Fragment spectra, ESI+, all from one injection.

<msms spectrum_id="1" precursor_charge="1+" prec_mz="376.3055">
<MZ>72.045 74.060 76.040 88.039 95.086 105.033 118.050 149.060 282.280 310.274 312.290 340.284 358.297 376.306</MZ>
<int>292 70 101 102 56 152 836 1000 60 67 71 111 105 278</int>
<annotation>"C3H6NO+" "C3H8NO+" "C2H6NO2+" "C3H6NO2+" "C7H11+" "C7H5O+" "C4H8NO3+" "C9H9O2+" "C18H36NO+ (loss of C2H6O4)" "C19H36NO2+ (loss of CH6O3)" "C19H38NO2+ (loss of CH2O2 + H2O)" "C20H38NO3+ (loss of 2 H2O)" "" "C20H42NO5+ precursor"</annotation>
</msms>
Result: Ion formula C20H42NO5+; adduct and structure open. Estimated probability 0.97. tR 349 s.

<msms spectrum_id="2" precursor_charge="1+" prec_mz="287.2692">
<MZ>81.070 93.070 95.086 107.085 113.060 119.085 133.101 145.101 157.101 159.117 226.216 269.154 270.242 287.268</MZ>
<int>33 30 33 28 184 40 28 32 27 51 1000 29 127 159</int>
<annotation>"" "" "" "" "C6H9O2+" "" "" "" "" "" "C14H28NO+ (loss of C2H7NO)" "" "C16H32NO2+ (loss of NH3)" "C16H35N2O2+ precursor"</annotation>
</msms>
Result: Likely formula C16H34N2O2 ([M+H]+, ion C16H35N2O2+). Estimated probability 0.92. tR 294 s.
Ranked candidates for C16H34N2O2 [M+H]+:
- N-[2-(2-hydroxyethylamino)ethyl]dodecanamide, CCCCCCCCCCCC(=O)NCCNCCO (0.46)
- not listed (0.54)

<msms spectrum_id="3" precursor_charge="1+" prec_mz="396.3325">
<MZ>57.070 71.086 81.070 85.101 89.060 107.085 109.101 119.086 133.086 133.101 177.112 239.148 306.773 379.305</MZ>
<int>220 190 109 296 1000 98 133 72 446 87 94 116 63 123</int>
<annotation>"C4H9+" "C5H11+" "C6H9+" "C6H13+" "C4H9O2+" "C8H11+" "C8H13+" "C9H11+" "C6H13O3+" "C10H13+" "C8H17O4+" "" "" "C20H43O6+ (loss of NH3)"</annotation>
</msms>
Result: Likely formula C20H42O6 ([M+NH4]+, ion C20H46NO6+). Estimated probability 0.95. tR 381 s.
Ranked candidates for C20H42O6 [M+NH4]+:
- 2-[2-[2-[2-(2-decoxyethoxy)ethoxy]ethoxy]ethoxy]ethanol, CCCCCCCCCCOCCOCCOCCOCCOCCO (0.52)
- CCCCC(C)CCCCOCCOCCOCCOCCOCCO (0.06)
- CCCCCCC(C)CCOCCOCCOCCOCCOCCO (0.05)
- CC(C)CCCCCCCOCCOCCOCCOCCOCCO (0.04)
- CCCCCC(C)CCCOCCOCCOCCOCCOCCO (0.04)
- not listed (0.29)

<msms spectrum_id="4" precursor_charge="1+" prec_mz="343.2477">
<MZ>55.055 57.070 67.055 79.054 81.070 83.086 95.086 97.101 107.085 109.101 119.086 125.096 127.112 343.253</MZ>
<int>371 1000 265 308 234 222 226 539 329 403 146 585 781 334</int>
<annotation>"C4H7+" "C4H9+" "C5H7+" "C6H7+" "C6H9+" "C6H11+" "C7H11+" "C7H13+" "C8H11+" "C8H13+" "C9H11+" "C8H13O+" "C8H15O+" ""</annotation>
</msms>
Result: Ion formula C19H35O5+; adduct and structure open. Estimated probability 1.00. tR 345 s.

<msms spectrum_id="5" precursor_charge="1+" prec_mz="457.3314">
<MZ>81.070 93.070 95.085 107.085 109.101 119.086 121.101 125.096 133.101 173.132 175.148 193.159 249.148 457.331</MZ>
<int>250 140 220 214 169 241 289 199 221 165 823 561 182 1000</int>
<annotation>"C6H9+" "C7H9+" "C7H11+" "C8H11+" "C8H13+" "C9H11+" "C9H13+" "C8H13O+" "C10H13+" "C13H17+" "C13H19+" "" "" "C29H45O4+ precursor"</annotation>
</msms>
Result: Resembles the [M+H]+ spectrum of a known compound (CC1(C(=O)O)CCC2(C)CCC3(C)C(=C2C1)CC(=O)C1C2(C)CCC(=O)C(C)(C)C2CCC13C, m/z 469.3312); the precursor differs by -C. Likely C29H44O4, observed as [M+H]+. The link is tentative. tR 320 s.

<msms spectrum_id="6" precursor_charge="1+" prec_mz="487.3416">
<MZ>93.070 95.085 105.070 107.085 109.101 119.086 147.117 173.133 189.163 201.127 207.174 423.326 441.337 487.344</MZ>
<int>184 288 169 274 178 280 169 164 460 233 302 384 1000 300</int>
<annotation>"C7H9+" "C7H11+" "C8H9+" "C8H11+" "C8H13+" "C9H11+" "C11H15+" "C13H17+" "C14H21+" "C14H17O+" "C14H23O+" "C29H43O2+ (loss of CH2O2 + H2O)" "C29H45O3+ (loss of CH2O2)" "C30H47O5+ precursor"</annotation>
</msms>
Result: Likely formula C30H46O5 ([M+H]+, ion C30H47O5+). Class: Prenol lipids. Estimated probability 0.92. tR 321 s.
Ranked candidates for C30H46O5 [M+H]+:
- Quinovic acid, CC1CCC2(C(=O)O)CCC3(C(=O)O)C(=CCC4C5(C)CCC(O)C(C)(C)C5CCC43C)C2C1C (0.09)
- CC1(C(=O)O)CCC2(C(=O)O)CCC3(C)C(=CCC4C5(C)CCC(O)C(C)(C)C5CCC43C)C2C1 (0.03)
- not listed (0.88)

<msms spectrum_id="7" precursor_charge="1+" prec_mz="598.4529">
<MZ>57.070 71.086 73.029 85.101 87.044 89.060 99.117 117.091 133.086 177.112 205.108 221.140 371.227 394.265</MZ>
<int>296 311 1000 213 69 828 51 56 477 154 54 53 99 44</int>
<annotation>"C4H9+" "C5H11+" "C3H5O2+" "C6H13+" "C4H7O2+" "C4H9O2+" "C7H15+" "C6H13O2+" "C6H13O3+" "C8H17O4+" "C9H17O5+" "" "C16H35O9+" ""</annotation>
</msms>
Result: Likely formula C30H60O10 ([M+NH4]+, ion C30H64NO10+). Class: Carboxylic acids and derivatives. Estimated probability 0.98. tR 473 s.
Ranked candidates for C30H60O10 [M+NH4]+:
- CCCCCCCCCCCCCOCCOCCOCCOCCOCCOCCOCCOCCOC=O (in silico) (0.18)
- CCCCCCCCCCCCCOCCOCCOCCOCCOCCOCCOCCOCCC(=O)O (0.04)
- not listed (0.78)

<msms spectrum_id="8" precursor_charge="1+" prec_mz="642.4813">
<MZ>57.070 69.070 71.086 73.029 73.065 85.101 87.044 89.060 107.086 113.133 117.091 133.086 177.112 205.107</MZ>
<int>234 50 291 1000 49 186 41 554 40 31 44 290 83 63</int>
<annotation>"C4H9+" "C5H9+" "C5H11+" "C3H5O2+" "C4H9O+" "C6H13+" "C4H7O2+" "C4H9O2+" "C8H11+" "" "C6H13O2+" "C6H13O3+" "C8H17O4+" "C9H17O5+"</annotation>
</msms>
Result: Likely formula C32H64O11 ([M+NH4]+, ion C32H68NO11+). Estimated probability 0.98. tR 464 s.
Ranked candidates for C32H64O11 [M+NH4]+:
- CCCCCCCCCCCCCOCCOCCOCCOCCOCCOCCOCCOCCOCCOC=O (in silico) (0.15)
- CCCCCCCCCCCCCOCCOCCOCCOCCOCCOCCOCCOCCOCCC(=O)O (0.05)
- not listed (0.80)

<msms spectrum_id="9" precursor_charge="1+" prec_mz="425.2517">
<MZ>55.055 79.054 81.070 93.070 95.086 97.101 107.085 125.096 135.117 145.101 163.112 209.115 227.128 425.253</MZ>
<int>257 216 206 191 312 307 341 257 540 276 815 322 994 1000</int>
<annotation>"C4H7+" "C6H7+" "C6H9+" "C7H9+" "C7H11+" "C7H13+" "C8H11+" "C8H13O+" "C10H15+" "C11H13+" "C11H15O+" "" "C12H19O4+" "C23H37O7+ precursor"</annotation>
</msms>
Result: Likely formula C23H36O7 ([M+H]+, ion C23H37O7+). Estimated probability 0.76. tR 290 s.

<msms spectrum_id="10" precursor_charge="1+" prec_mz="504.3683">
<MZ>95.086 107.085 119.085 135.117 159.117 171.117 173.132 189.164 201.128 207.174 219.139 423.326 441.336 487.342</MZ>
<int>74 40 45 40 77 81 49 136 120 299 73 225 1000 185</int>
<annotation>"C7H11+" "C8H11+" "C9H11+" "C10H15+" "C12H15+" "C13H15+" "C13H17+" "C14H21+" "C14H17O+" "C14H23O+" "C14H19O2+" "C29H43O2+ (loss of CH7NO3)" "C29H45O3+ (loss of CH5NO2)" "C30H47O5+ (loss of NH3)"</annotation>
</msms>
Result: Ion formula C30H50NO5+; adduct and structure open. Estimated probability 1.00. tR 302 s.

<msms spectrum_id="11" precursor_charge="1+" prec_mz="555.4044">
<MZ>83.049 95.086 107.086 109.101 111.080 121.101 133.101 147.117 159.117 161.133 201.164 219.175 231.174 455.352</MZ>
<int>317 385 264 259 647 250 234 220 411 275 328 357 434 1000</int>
<annotation>"C5H7O+" "C7H11+" "C8H11+" "C8H13+" "C7H11O+" "C9H13+" "C10H13+" "C11H15+" "C12H15+" "C12H17+" "C15H21+" "C15H23O+" "C16H23O+" "C30H47O3+"</annotation>
</msms>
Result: Ion formula probably C35H55O5+. Estimated probability 0.81. tR 343 s.

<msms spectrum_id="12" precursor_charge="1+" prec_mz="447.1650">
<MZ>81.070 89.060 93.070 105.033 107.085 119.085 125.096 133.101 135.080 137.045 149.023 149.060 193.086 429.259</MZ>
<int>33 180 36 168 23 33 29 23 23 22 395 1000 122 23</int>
<annotation>"" "C4H9O2+" "" "C7H5O+" "" "" "" "" "" "" "C8H5O3+" "C9H9O2+" "C11H13O3+" ""</annotation>
</msms>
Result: Ion formula probably C23H27O9+. Estimated probability 0.70. tR 296 s.

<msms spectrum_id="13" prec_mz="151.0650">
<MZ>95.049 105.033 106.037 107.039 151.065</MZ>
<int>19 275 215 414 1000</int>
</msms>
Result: No confident match or formula. tR 350 s.

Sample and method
Source given for the study: environmental samples
MS platform: Q Exactive
Sample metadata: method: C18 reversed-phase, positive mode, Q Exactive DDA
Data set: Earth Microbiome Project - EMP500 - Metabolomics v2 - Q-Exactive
